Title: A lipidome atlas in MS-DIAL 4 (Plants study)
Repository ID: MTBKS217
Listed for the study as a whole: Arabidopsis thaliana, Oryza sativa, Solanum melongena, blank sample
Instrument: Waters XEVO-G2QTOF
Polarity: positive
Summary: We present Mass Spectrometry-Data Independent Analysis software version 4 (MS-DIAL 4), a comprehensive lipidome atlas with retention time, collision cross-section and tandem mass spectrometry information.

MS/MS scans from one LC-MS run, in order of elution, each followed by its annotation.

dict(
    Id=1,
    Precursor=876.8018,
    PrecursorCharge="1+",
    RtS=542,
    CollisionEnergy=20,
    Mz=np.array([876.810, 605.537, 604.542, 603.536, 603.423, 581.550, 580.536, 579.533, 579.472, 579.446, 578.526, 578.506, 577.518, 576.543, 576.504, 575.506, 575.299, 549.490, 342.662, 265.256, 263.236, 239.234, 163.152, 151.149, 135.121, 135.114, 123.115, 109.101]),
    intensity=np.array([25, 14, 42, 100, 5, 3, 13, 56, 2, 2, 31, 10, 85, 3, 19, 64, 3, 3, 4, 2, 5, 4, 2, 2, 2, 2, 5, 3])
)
[M+NH4]+ of TG 52:2, C55H102O6 (rule-based lipid annotation).
Peaks:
  263.236 = C18H31O+
  575.506 = C37H67O4+
  577.518 = C37H69O4+
  579.533 = C37H71O4+
  603.536 = C39H71O4+
  876.810 = precursor

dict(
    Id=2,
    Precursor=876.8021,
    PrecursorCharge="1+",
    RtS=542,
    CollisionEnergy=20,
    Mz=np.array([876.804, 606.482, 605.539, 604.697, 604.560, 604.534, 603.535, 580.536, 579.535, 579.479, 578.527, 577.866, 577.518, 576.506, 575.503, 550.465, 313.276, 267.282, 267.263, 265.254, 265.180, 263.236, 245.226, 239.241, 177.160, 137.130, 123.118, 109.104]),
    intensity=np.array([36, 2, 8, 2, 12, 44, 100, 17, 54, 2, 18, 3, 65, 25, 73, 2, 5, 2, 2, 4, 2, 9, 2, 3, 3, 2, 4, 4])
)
The ion is C55H106NO6+. Class: Glycerolipids. Confidence 1.00.
Peaks:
  123.118 = C9H15+
  263.236 = C18H31O+
  265.254 = C18H33O+
  575.503 = C37H67O4+
  577.518 = C37H69O4+
  579.535 = C37H71O4+
  603.535 = C39H71O4+
  604.534 = C38H70NO4+
  876.804 = precursor

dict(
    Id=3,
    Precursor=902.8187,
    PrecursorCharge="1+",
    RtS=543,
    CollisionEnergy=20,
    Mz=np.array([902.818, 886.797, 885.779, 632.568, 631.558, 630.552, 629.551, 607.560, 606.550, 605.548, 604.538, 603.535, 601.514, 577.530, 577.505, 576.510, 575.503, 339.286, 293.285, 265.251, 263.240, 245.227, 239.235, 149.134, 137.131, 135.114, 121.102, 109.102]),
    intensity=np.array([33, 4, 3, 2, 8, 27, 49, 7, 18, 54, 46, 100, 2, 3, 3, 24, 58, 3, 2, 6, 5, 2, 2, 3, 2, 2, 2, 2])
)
triacylglycerol; TG 54:3; C57H104O6; [M+NH4]+.
Peaks:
  265.251 = C18H33O+
  575.503 = C37H67O4+
  603.535 = C39H71O4+
  605.548 = C39H73O4+
  629.551 = C41H73O4+
  902.818 = precursor

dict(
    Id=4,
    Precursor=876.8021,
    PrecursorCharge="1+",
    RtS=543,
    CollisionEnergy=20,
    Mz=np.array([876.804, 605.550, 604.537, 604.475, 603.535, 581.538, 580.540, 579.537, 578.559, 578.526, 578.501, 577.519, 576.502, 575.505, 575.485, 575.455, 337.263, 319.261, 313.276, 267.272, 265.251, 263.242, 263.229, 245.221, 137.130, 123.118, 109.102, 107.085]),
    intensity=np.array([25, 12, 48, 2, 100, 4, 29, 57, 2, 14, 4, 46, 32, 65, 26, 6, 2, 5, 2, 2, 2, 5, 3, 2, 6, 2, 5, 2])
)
The ion is C55H106NO6+. Confidence 1.00.
Peaks:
  109.102 = C8H13+
  319.261 = C21H35O2+
  575.505 = C37H67O4+
  576.502 = C36H66NO4+
  577.519 = C37H69O4+
  579.537 = C37H71O4+
  603.535 = C39H71O4+
  605.550 = C39H73O4+
  876.804 = precursor

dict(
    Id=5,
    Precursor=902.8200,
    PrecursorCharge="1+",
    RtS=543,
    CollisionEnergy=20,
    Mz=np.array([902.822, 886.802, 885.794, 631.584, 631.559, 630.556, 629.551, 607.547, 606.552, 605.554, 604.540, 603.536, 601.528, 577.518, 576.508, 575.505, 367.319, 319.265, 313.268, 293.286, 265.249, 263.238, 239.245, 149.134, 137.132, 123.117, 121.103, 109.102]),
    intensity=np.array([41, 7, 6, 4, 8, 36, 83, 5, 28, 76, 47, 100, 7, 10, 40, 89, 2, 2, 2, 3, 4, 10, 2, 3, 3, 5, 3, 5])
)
triacylglycerol; TG 54:3; C57H104O6; [M+NH4]+.
Peaks:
  123.117 = C9H15+
  263.238 = C18H31O+
  575.505 = C37H67O4+
  577.518 = C37H69O4+
  603.536 = C39H71O4+
  605.554 = C39H73O4+
  629.551 = C41H73O4+
  885.794 = C57H105O6+ loss of NH3
  902.822 = precursor

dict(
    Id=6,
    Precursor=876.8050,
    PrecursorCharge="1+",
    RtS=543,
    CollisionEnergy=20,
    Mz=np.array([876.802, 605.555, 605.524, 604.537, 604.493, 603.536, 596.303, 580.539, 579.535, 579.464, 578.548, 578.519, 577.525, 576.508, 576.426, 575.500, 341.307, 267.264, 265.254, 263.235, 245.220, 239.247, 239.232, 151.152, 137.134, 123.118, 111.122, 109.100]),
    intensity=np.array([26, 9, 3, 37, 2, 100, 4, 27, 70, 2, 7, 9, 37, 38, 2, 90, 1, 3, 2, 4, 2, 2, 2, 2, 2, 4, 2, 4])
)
[M+NH4]+ of TG 52:2, C55H102O6 (rule-based lipid annotation).
Peaks:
  575.500 = C37H67O4+
  578.548 = C37H72NO3+
  579.535 = C37H71O4+
  603.536 = C39H71O4+
  605.555 = C39H73O4+
  876.802 = precursor

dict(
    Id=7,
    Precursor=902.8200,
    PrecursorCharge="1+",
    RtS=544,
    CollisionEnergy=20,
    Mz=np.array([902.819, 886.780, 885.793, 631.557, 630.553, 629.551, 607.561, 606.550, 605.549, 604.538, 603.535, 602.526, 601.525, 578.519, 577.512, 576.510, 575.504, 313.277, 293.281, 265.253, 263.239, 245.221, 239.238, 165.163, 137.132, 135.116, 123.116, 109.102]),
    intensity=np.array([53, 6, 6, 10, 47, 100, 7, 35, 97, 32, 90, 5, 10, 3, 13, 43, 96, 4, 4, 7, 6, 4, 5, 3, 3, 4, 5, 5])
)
triacylglycerol; TG 54:3; C57H104O6; [M+NH4]+.
Peaks:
  109.102 = C8H13+
  123.116 = C9H15+
  239.238 = C16H31O+
  265.253 = C18H33O+
  575.504 = C37H67O4+
  603.535 = C39H71O4+
  605.549 = C39H73O4+
  607.561 = C39H75O4+
  629.551 = C41H73O4+
  885.793 = C57H105O6+ loss of NH3
  886.780 = C56H104NO6+ loss of CH4
  902.819 = precursor

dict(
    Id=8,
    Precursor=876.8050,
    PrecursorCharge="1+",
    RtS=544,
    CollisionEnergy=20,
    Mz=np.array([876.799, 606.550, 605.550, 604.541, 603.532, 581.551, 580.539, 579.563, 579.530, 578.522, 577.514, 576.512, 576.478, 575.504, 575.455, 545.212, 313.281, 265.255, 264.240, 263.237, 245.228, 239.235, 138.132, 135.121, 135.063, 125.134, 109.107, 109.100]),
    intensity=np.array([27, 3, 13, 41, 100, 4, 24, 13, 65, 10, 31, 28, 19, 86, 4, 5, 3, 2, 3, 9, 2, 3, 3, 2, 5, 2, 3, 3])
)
Level 3: TG 52:2 | C55H102O6 | [M+NH4]+.
Peaks:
  263.237 = C18H31O+
  575.504 = C37H67O4+
  577.514 = C37H69O4+
  579.530 = C37H71O4+
  581.551 = C37H73O4+
  603.532 = C39H71O4+
  605.550 = C39H73O4+
  876.799 = precursor

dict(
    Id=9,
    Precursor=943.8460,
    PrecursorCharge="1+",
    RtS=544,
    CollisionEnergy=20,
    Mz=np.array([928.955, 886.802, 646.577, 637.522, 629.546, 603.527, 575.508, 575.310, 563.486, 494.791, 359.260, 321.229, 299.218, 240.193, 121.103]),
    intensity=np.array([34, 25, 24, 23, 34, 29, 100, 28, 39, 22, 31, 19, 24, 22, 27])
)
The ion is C59H111N2O6+. This ion alone may not settle the call. Confidence 0.95.
Peaks:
  359.260 = C23H35O3+
  575.508 = C37H67O4+
  603.527 = C34H71N2O6+
  646.577 = C41H76NO4+

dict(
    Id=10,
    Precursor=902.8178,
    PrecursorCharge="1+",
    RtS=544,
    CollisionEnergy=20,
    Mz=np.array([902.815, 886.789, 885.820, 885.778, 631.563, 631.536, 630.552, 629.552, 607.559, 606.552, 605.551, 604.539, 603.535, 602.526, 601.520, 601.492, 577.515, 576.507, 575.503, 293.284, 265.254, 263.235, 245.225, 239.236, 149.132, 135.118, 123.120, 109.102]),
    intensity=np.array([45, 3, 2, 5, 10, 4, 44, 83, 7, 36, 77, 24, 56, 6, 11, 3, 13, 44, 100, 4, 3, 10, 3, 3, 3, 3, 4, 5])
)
[M+NH4]+ of TG 54:3, C57H104O6 (rule-based lipid annotation).
Peaks:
  109.102 = C8H13+
  263.235 = C18H31O+
  575.503 = C37H67O4+
  577.515 = C37H69O4+
  601.520 = C39H69O4+
  603.535 = C39H71O4+
  605.551 = C39H73O4+
  629.552 = C41H73O4+
  631.563 = C41H75O4+
  902.815 = precursor

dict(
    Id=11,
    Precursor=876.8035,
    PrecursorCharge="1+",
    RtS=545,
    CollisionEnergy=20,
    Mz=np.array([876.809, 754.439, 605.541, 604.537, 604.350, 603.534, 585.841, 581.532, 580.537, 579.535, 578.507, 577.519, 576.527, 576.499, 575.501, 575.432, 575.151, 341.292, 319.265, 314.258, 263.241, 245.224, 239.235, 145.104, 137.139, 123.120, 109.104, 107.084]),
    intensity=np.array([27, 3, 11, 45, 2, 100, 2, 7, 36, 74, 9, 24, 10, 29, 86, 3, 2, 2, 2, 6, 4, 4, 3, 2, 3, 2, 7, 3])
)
The ion is C55H106NO6+. Confidence 1.00.
Peaks:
  575.501 = C37H67O4+
  576.499 = C36H66NO4+
  577.519 = C37H69O4+
  579.535 = C37H71O4+
  603.534 = C39H71O4+
  876.809 = precursor

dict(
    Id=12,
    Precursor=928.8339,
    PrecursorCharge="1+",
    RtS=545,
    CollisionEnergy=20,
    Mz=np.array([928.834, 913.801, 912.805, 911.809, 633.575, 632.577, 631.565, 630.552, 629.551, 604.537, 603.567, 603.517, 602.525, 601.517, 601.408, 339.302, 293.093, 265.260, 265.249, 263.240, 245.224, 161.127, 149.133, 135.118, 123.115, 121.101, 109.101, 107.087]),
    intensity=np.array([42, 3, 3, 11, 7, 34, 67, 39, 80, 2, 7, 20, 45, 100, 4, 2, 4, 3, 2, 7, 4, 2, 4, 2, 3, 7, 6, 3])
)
The ion is C59H110NO6+. Confidence 0.99.
Peaks:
  109.101 = C8H13+
  149.133 = C11H17+
  245.224 = C18H29+
  601.517 = C39H69O4+
  603.567 = C40H75O3+
  629.551 = C41H73O4+
  631.565 = C41H75O4+
  632.577 = C37H78NO6+
  911.809 = C59H107O6+ loss of NH3
  928.834 = precursor
